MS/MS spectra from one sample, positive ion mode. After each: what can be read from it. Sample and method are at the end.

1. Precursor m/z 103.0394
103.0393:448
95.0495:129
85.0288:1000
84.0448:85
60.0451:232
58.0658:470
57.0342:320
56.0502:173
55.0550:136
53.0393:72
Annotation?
The ion is C4H7O3+. Observed at 0.1 min.
Peaks: 103.0393 = precursor; 85.0288 = C4H5O2+ (loss of H2O); 57.0342 = C3H5O+ (loss of CH2O2)

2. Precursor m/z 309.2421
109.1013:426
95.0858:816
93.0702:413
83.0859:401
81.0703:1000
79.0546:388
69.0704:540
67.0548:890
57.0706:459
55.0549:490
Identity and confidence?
The ion is C19H33O3+. Class: Fatty Acyls. Observed at 0.1 min.
Peaks: 109.1013 = C8H13+; 95.0858 = C7H11+; 93.0702 = C7H9+; 83.0859 = C6H11+; 81.0703 = C6H9+; 79.0546 = C6H7+; 69.0704 = C5H9+; 67.0548 = C5H7+; 57.0706 = C4H9+; 55.0549 = C4H7+

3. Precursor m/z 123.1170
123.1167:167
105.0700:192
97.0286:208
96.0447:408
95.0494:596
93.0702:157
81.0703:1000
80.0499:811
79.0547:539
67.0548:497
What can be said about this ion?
The ion is C9H15+. Observed at 0.2 min.
Peaks: 123.1167 = precursor; 93.0702 = C7H9+ (loss of C2H6); 81.0703 = C6H9+ (loss of C3H6); 79.0547 = C6H7+ (loss of C3H8); 67.0548 = C5H7+ (loss of C4H8)

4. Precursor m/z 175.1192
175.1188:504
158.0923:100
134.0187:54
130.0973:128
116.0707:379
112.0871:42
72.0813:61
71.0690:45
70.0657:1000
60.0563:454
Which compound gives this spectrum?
C6H14N4O2, seen as [M+H]+. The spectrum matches Arginine, C(CCC(N)C(=O)O)NC(=N)N (MSI level 2). Observed at 0.3 min.
Peaks: 175.1188 = precursor; 158.0923 = C6H12N3O2+ (loss of NH3); 130.0973 = C5H12N3O+ (loss of CH3NO); 116.0707 = C5H10NO2+ (loss of CH5N3); 112.0871 = C5H10N3+ (loss of CH5NO2); 72.0813 = C4H10N+ (loss of C2H5N3O2); 70.0657 = C4H8N+ (loss of C2H7N3O2)

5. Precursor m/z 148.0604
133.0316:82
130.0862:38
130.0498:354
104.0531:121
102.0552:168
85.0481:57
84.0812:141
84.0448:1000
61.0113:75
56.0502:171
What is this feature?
Level 2: glutamic acid | C5H9NO4 | [M+H]+ | OC(=O)CCC(N)C(=O)O. Observed at 0.4 min.
Peaks: 130.0498 = C5H8NO3+ (loss of H2O); 102.0552 = C4H8NO2+ (loss of CH2O2); 84.0448 = C4H6NO+ (loss of CH2O2 + H2O); 56.0502 = C3H6N+ (loss of C2H4O4)

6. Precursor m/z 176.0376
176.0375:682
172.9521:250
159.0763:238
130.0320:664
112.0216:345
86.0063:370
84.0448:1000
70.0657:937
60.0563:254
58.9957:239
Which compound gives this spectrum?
The ion is C6H10NO3S+. Class: Carboxylic acids and derivatives. Observed at 0.4 min.
Peaks: 176.0375 = precursor; 130.0320 = C5H8NOS+ (loss of CH2O2); 112.0216 = C5H6NS+ (loss of CH2O2 + H2O); 86.0063 = C3H4NS+ (loss of C3H6O3); 84.0448 = C4H6NO+ (loss of C2H4O2S); 70.0657 = C4H8N+ (loss of C2H2O3S); 58.9957 = C2H3S+ (loss of C4H7NO3)

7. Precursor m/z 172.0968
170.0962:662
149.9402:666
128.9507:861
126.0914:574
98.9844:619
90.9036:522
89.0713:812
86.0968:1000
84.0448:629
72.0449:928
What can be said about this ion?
The ion is C8H14NO3+. Observed at 0.5 min.
Peaks: 126.0914 = C7H12NO+ (loss of CH2O2); 86.0968 = C5H12N+ (loss of C3H2O3); 84.0448 = C4H6NO+ (loss of C4H8O2); 72.0449 = C3H6NO+ (loss of C5H8O2)

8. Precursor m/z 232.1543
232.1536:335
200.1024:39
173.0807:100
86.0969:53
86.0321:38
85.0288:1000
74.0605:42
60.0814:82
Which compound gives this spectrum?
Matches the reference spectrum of CAR 4:0: C11H21NO4, ion [M+H]+. Observed at 0.7 min.
Peaks: 232.1536 = precursor; 173.0807 = C8H13O4+ (loss of C3H9N); 85.0288 = C4H5O2+ (loss of C7H17NO2); 60.0814 = C3H10N+ (loss of C8H12O4)

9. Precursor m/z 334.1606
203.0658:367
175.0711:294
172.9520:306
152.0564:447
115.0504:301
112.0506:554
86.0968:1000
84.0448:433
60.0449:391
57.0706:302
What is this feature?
Likely formula C13H23N3O7 ([M+H]+, ion C13H24N3O7+). Observed at 1.0 min.
Peaks: 203.0658 = C7H11N2O5+ (loss of C6H13NO2); 175.0711 = C6H11N2O4+ (loss of C7H13NO3); 152.0564 = C4H10NO5+ (loss of C9H14N2O2); 115.0504 = C4H7N2O2+; 112.0506 = C4H6N3O+; 86.0968 = C5H12N+; 84.0448 = C4H6NO+; 60.0449 = C2H6NO+; 57.0706 = C4H9+

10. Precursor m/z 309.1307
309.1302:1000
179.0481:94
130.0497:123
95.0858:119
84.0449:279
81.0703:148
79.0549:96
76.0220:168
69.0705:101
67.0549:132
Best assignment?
The ion is C12H17N6O4+. This ion alone may not settle the call. Observed at 1.3 min.
Peaks: 309.1302 = precursor; 130.0497 = C5H8NO3+ (loss of C7H9N5O); 95.0858 = C7H11+; 84.0449 = C4H6NO+; 81.0703 = C6H9+; 79.0549 = C6H7+; 69.0705 = C5H9+; 67.0549 = C5H7+

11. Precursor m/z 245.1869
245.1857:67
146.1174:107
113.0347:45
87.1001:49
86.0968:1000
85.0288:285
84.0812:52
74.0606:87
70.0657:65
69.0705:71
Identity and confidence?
Level 3: C12H24N2O3 | [M+H]+ | H-Leu-Ile-OH or isomer | CCC(C)C(NC(=O)C(N)CC(C)C)C(=O)O. Observed at 2.2 min.
Peaks: 245.1857 = precursor; 146.1174 = C7H16NO2+ (loss of C5H9NO); 86.0968 = C5H12N+ (loss of C7H13NO3); 84.0812 = C5H10N+ (loss of C7H15NO3); 74.0606 = C3H8NO+ (loss of C9H17NO2); 70.0657 = C4H8N+ (loss of C8H17NO3); 69.0705 = C5H9+ (loss of C7H16N2O3)

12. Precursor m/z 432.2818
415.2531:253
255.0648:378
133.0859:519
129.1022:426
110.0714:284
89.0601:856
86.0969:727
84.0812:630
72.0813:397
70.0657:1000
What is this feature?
The ion is C18H42NO10+. Class: Organooxygen compounds. Observed at 2.3 min.
Peaks: 415.2531 = C18H39O10+ (loss of NH3); 133.0859 = C6H13O3+; 89.0601 = C4H9O2+

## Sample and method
Sample origin: Mus musculus
Mass spectrometer: Q Exactive Plus
Sample: health: acute Chagas disease; method: C8 column, positive mode, Q Exactive Plus; material: oesophagus; treatment: infected, vehicle (water); strain: C3H/HeJ; time: 17 days after infection
Dataset: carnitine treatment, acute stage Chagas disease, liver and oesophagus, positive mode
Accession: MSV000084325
